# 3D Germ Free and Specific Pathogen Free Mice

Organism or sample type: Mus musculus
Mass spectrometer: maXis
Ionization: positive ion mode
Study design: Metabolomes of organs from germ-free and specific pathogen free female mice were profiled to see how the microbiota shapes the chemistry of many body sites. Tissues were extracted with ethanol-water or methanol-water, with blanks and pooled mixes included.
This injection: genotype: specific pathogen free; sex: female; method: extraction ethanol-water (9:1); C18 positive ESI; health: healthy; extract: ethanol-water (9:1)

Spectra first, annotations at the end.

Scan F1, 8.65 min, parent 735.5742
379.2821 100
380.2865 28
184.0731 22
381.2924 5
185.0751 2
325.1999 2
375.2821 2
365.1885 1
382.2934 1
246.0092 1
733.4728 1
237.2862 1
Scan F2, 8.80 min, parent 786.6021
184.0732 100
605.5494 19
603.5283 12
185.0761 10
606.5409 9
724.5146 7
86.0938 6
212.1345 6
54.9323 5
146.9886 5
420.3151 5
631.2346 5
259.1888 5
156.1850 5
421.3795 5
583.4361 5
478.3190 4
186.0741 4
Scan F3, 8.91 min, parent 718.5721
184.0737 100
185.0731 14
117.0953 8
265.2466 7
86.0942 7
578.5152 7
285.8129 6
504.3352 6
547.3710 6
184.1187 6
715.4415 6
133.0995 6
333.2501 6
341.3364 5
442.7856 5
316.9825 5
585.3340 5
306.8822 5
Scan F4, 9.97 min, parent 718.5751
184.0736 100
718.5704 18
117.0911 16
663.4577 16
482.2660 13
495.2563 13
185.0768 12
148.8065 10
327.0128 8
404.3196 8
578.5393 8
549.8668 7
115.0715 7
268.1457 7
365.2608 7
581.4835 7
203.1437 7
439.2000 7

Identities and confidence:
F1 (735.5742): Ion formula C42H80NaO8+; adduct and structure open.
F2 (786.6021): PC 36:2, C44H84NO8P, [M+H]+; phosphatidylcholine by its class-specific fragments. Sum composition; the individual chains are not resolved.
Peaks:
605.5494 C39H73O4+
421.3795 C24H54O3P+
259.1888 C14H27O4+
F3 (718.5721): Lipid: PC O-32:1 (C40H80NO7P, [M+H]+). Only the total of carbons and double bonds is known.
Peaks:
578.5152 C36H68NO4+
F4 (718.5751): [M+H]+ of PC O-32:1, C40H80NO7P (rule-based lipid annotation). Sum composition; the individual chains are not resolved.
Peaks:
718.5704 precursor
203.1437 C14H19O+
117.0911 C6H13O2+
